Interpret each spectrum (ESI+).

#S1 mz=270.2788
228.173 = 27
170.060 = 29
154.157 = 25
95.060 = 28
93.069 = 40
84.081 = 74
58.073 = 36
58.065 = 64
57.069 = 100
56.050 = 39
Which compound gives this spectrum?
Ion formula C17H36NO+; adduct and structure open. (p = 0.95). RT 5.1 min.
Annotated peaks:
93.069 = C7H9+
84.081 = C5H10N+
58.065 = C3H8N+
57.069 = C4H9+
56.050 = C3H6N+

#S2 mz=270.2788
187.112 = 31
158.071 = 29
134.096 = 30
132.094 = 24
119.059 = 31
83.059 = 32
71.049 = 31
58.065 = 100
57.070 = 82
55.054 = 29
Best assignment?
Ion formula C17H36NO+; adduct and structure open. (p = 0.92). RT 5.1 min.
Annotated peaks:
71.049 = C4H7O+
58.065 = C3H8N+
57.070 = C4H9+
55.054 = C4H7+

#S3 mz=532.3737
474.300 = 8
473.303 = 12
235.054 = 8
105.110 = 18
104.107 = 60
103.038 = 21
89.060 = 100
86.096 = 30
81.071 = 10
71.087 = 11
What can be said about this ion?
Ion formula C26H56NNaO6P+; adduct and structure open. Likely class: Glycerophospholipids. (p = 0.96). RT 5.1 min.
Annotated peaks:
104.107 = C5H14NO+
103.038 = C4H7O3+
86.096 = C5H12N+

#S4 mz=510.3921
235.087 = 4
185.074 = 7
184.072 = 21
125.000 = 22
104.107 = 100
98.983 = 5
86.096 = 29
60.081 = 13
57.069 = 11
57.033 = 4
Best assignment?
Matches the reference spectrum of LPC O-18:0: C26H56NO6P, ion [M+H]+. Class: ether lysophosphatidylcholine. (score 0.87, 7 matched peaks). RT 5.1 min.
Annotated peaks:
184.072 = C5H15NO4P+
125.000 = C2H6O4P+
104.107 = C5H14NO+
86.096 = C5H12N+
60.081 = C3H10N+
57.069 = C4H9+

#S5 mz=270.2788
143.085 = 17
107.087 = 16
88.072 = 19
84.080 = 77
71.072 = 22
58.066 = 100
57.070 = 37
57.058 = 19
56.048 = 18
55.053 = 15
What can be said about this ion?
Ion formula C17H36NO+; adduct and structure open. (p = 1.00). RT 5.1 min.
Annotated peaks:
84.080 = C5H10N+
58.066 = C3H8N+
57.070 = C4H9+
55.053 = C4H7+

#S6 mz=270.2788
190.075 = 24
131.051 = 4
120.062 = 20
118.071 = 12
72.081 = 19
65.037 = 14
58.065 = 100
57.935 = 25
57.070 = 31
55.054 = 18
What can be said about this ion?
Ion formula C17H36NO+; adduct and structure open. (p = 0.92). RT 5.2 min.
Annotated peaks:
72.081 = C4H10N+
58.065 = C3H8N+
57.070 = C4H9+
55.054 = C4H7+

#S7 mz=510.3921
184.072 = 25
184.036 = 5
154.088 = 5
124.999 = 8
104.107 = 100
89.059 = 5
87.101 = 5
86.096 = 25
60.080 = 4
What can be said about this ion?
C26H56NO6P, seen as [M+H]+: LPC O-18:0. Branching and the place of the chain on the backbone are not determined. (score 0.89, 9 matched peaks). RT 5.2 min.
Annotated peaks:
184.072 = C5H15NO4P+
124.999 = C2H6O4P+
104.107 = C5H14NO+
86.096 = C5H12N+
60.080 = C3H10N+

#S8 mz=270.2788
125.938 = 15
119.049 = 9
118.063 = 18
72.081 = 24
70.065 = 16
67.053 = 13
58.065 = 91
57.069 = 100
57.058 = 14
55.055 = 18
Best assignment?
Ion formula C17H36NO+; adduct and structure open. (p = 1.00). RT 5.2 min.
Annotated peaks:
72.081 = C4H10N+
70.065 = C4H8N+
58.065 = C3H8N+
57.069 = C4H9+
55.055 = C4H7+

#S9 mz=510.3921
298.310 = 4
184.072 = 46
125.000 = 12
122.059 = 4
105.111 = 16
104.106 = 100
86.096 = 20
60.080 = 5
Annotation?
Lipid LPC O-18:0 (C26H56NO6P, [M+H]+), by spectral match. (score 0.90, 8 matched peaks). RT 5.2 min.
Annotated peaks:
125.000 = C2H6O4P+
104.106 = C5H14NO+
86.096 = C5H12N+
60.080 = C3H10N+

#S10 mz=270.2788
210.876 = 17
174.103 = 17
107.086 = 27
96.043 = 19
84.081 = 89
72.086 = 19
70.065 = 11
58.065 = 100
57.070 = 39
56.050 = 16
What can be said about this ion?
Ion formula C17H36NO+; adduct and structure open. (p = 1.00). RT 5.2 min.
Annotated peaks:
107.086 = C8H11+
84.081 = C5H10N+
70.065 = C4H8N+
58.065 = C3H8N+
57.070 = C4H9+
56.050 = C3H6N+

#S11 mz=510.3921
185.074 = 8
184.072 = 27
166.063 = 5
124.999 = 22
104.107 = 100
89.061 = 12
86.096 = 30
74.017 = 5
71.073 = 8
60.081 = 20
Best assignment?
C26H56NO6P, [M+H]+: LPC O-18:0 or an isomer (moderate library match). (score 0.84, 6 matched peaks). RT 5.2 min.
Annotated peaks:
184.072 = C5H15NO4P+
124.999 = C2H6O4P+
104.107 = C5H14NO+
86.096 = C5H12N+
60.081 = C3H10N+

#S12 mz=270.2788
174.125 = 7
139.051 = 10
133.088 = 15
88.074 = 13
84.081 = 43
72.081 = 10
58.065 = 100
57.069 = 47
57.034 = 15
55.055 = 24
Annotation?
Ion formula C17H36NO+; adduct and structure open. Possibly formed in the source. (p = 1.00). RT 5.3 min.
Annotated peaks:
84.081 = C5H10N+
72.081 = C4H10N+
58.065 = C3H8N+
57.069 = C4H9+
57.034 = C3H5O+
55.055 = C4H7+

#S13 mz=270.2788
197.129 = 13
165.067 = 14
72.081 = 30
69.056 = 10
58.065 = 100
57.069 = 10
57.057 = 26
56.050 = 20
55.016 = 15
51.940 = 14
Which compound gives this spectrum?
Ion formula C17H36NO+; adduct and structure open. Possibly formed in the source. (p = 1.00). RT 5.3 min.
Annotated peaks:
72.081 = C4H10N+
58.065 = C3H8N+
57.069 = C4H9+
56.050 = C3H6N+

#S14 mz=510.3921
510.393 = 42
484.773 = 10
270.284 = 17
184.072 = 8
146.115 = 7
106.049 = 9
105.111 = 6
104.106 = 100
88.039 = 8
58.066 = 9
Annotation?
Ion C26H57NO6P+, likely [M+H]+ of C26H56NO6P; structure open. Likely class: Glycerophospholipids. (p = 0.97). RT 5.3 min.
Annotated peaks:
510.393 = precursor
184.072 = C5H15NO4P+
106.049 = C3H8NO3+
104.106 = C5H14NO+
88.039 = C3H6NO2+

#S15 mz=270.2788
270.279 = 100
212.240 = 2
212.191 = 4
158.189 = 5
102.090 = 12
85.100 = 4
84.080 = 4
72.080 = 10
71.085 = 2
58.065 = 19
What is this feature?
Ion formula C17H36NO+; adduct and structure open. Possibly formed in the source. (p = 1.00). RT 5.3 min.
Annotated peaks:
270.279 = precursor
85.100 = C6H13+
84.080 = C5H10N+
72.080 = C4H10N+
71.085 = C5H11+
58.065 = C3H8N+

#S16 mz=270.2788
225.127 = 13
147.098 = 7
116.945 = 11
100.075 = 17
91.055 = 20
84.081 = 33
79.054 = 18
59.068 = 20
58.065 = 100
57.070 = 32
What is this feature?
Ion formula C17H36NO+; adduct and structure open. (p = 1.00). RT 5.3 min.
Annotated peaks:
100.075 = C5H10NO+
84.081 = C5H10N+
79.054 = C6H7+
58.065 = C3H8N+
57.070 = C4H9+

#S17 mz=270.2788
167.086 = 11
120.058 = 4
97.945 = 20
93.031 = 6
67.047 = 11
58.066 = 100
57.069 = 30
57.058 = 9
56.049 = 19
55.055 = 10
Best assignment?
Ion C17H36NO+, likely [M+H]+ of C17H35NO; structure open. (p = 0.90). RT 5.3 min.
Structure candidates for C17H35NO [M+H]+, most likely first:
4-tridecylmorpholine, CCCCCCCCCCCCCN1CCOCC1: 0.37
other: 0.63
Annotated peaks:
58.066 = C3H8N+
57.069 = C4H9+
56.049 = C3H6N+

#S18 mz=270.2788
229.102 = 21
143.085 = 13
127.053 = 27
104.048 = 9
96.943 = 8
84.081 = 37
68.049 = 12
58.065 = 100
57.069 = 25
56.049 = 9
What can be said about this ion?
Ion formula C17H36NO+; adduct and structure open. Possibly formed in the source. (p = 1.00). RT 5.4 min.
Annotated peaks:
84.081 = C5H10N+
68.049 = C4H6N+
58.065 = C3H8N+
57.069 = C4H9+
56.049 = C3H6N+

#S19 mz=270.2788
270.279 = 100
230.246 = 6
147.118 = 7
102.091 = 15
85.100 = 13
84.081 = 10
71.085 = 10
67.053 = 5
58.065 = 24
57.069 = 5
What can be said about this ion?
Ion formula C17H36NO+; adduct and structure open. Possibly formed in the source. (p = 1.00). RT 5.4 min.
Annotated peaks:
270.279 = precursor
230.246 = C14H32NO+ (loss of C3H4)
102.091 = C5H12NO+
85.100 = C6H13+
84.081 = C5H10N+
71.085 = C5H11+
58.065 = C3H8N+
57.069 = C4H9+

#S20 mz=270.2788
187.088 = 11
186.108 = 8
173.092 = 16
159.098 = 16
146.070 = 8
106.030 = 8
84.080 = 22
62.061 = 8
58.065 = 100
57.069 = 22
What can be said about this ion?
Ion formula C17H36NO+; adduct and structure open. Possibly formed in the source. (p = 0.96). RT 5.4 min.
Annotated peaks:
84.080 = C5H10N+
58.065 = C3H8N+
57.069 = C4H9+

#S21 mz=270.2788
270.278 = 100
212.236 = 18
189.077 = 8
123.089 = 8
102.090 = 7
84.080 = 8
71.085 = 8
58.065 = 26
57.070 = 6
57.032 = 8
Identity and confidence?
Ion formula C17H36NO+; adduct and structure open. Possibly formed in the source. (p = 0.93). RT 5.4 min.
Annotated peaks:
270.278 = precursor
212.236 = C14H30N+ (loss of C3H6O)
84.080 = C5H10N+
71.085 = C5H11+
58.065 = C3H8N+
57.070 = C4H9+

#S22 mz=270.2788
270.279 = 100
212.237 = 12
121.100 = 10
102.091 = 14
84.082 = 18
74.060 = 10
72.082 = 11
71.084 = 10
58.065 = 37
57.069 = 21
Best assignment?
Ion formula C17H36NO+; adduct and structure open. Possibly formed in the source. (p = 1.00). RT 5.4 min.
Annotated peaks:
270.279 = precursor
212.237 = C14H30N+ (loss of C3H6O)
121.100 = C9H13+
102.091 = C5H12NO+
74.060 = C3H8NO+
58.065 = C3H8N+
57.069 = C4H9+

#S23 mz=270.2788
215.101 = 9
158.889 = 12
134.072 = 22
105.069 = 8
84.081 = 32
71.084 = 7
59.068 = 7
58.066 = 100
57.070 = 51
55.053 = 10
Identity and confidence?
Ion formula C17H36NO+; adduct and structure open. Possibly formed in the source. (p = 1.00). RT 5.5 min.
Annotated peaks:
84.081 = C5H10N+
58.066 = C3H8N+
57.070 = C4H9+

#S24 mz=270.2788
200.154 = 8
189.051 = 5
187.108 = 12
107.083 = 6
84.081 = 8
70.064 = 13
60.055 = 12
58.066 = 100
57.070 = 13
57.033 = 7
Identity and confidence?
Ion formula C17H36NO+; adduct and structure open. (p = 1.00). RT 5.5 min.
Annotated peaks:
84.081 = C5H10N+
58.066 = C3H8N+
57.070 = C4H9+
57.033 = C3H5O+

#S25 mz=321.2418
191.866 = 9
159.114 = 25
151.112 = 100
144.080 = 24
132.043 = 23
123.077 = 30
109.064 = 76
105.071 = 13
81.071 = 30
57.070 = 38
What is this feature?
Ion formula C20H33O3+; adduct and structure open. (p = 0.96). RT 5.5 min.
Annotated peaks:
151.112 = C10H15O+
109.064 = C7H9O+
57.070 = C4H9+

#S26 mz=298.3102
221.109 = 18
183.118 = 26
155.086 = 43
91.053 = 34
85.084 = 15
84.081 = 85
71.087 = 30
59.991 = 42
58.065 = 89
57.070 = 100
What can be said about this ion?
Ion formula C19H40NO+; adduct and structure open. (p = 0.93). RT 5.6 min.
Annotated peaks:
84.081 = C5H10N+
58.065 = C3H8N+
57.070 = C4H9+

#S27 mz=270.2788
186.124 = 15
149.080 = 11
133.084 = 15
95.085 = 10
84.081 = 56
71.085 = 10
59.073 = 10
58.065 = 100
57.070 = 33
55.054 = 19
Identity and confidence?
Ion formula C17H36NO+; adduct and structure open. (p = 1.00). RT 5.6 min.
Annotated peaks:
95.085 = C7H11+
84.081 = C5H10N+
71.085 = C5H11+
58.065 = C3H8N+
57.070 = C4H9+
55.054 = C4H7+

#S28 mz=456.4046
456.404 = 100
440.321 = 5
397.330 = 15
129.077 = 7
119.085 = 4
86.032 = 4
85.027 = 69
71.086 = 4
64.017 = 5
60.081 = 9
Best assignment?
[M+H]+ of CAR 20:0, C27H53NO4 (rule-based lipid annotation). RT 5.6 min.
Annotated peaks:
456.404 = precursor
397.330 = C24H45O4+ (loss of C3H9N)
119.085 = C9H11+
85.027 = C4H5O2+
71.086 = C5H11+
64.017 = C4H2N+
60.081 = C3H10N+

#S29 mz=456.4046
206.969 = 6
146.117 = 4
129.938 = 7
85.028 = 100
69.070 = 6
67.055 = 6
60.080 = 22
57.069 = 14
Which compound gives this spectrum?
Fragments are those of a acylcarnitine. Mass fits CAR 20:0, C27H53NO4, as [M+H]+. RT 5.6 min.
Annotated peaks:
146.117 = C7H16NO2+
85.028 = C4H5O2+
69.070 = C5H9+
67.055 = C5H7+
60.080 = C3H10N+
57.069 = C4H9+

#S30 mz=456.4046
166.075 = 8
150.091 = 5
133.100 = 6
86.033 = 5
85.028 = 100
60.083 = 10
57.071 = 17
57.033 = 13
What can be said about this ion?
Ion formula C27H54NO4+; adduct and structure open. (p = 1.00). RT 5.6 min.
Annotated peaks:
150.091 = C9H12NO+
133.100 = C10H13+
85.028 = C4H5O2+
57.033 = C3H5O+

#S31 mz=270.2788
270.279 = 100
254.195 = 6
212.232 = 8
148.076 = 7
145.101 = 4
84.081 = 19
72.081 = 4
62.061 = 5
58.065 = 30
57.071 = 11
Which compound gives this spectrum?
Ion formula C17H36NO+; adduct and structure open. (p = 1.00). RT 5.6 min.
Annotated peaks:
270.279 = precursor
84.081 = C5H10N+
72.081 = C4H10N+
58.065 = C3H8N+

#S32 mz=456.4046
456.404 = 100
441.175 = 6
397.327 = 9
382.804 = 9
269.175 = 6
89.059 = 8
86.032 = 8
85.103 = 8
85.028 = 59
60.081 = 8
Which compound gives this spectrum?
Fragments are those of a acylcarnitine. Mass fits CAR 20:0, C27H53NO4, as [M+H]+. RT 5.6 min.
Annotated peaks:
456.404 = precursor
85.028 = C4H5O2+
60.081 = C3H10N+

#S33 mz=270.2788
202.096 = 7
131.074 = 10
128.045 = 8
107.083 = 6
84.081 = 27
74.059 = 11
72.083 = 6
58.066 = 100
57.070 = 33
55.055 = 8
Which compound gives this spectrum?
Ion formula C17H36NO+; adduct and structure open. (p = 1.00). RT 5.7 min.
Annotated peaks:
84.081 = C5H10N+
58.066 = C3H8N+
57.070 = C4H9+
55.055 = C4H7+

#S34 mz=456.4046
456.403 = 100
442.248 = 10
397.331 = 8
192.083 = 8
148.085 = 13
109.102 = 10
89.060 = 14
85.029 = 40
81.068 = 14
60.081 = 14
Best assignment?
Fragments are those of a acylcarnitine. Mass fits CAR 20:0, C27H53NO4, as [M+H]+. Branching and the place of the chain on the backbone are not determined. RT 5.7 min.
Annotated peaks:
456.403 = precursor
397.331 = C24H45O4+ (loss of C3H9N)
109.102 = C8H13+
85.029 = C4H5O2+
60.081 = C3H10N+

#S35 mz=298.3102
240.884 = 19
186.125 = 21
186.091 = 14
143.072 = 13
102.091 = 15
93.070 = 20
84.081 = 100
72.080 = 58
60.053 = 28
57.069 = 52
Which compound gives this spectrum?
Ion formula C19H40NO+; adduct and structure open. (p = 0.97). RT 5.7 min.
Annotated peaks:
102.091 = C5H12NO+
93.070 = C7H9+
84.081 = C5H10N+
72.080 = C4H10N+
57.069 = C4H9+

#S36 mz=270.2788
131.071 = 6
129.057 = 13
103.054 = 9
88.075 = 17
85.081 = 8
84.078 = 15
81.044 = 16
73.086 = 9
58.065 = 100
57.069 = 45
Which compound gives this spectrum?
Ion formula C17H36NO+; adduct and structure open. (p = 1.00). RT 5.7 min.
Annotated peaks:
88.075 = C4H10NO+
58.065 = C3H8N+
57.069 = C4H9+

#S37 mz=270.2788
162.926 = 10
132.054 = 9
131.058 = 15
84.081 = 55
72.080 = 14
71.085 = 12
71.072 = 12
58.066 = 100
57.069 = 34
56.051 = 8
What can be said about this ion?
Ion formula C17H36NO+; adduct and structure open. (p = 1.00). RT 5.7 min.
Annotated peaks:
84.081 = C5H10N+
72.080 = C4H10N+
71.085 = C5H11+
58.066 = C3H8N+
57.069 = C4H9+

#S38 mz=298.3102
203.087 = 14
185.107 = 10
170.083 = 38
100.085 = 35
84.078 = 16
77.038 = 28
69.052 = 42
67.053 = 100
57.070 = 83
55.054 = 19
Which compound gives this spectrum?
Ion formula C19H40NO+; adduct and structure open. (p = 0.95). RT 5.7 min.
Annotated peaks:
67.053 = C5H7+
57.070 = C4H9+
55.054 = C4H7+

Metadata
Sample origin: Tunicata
Acquired on: 6545 Q-TOF LC/MS
Preparation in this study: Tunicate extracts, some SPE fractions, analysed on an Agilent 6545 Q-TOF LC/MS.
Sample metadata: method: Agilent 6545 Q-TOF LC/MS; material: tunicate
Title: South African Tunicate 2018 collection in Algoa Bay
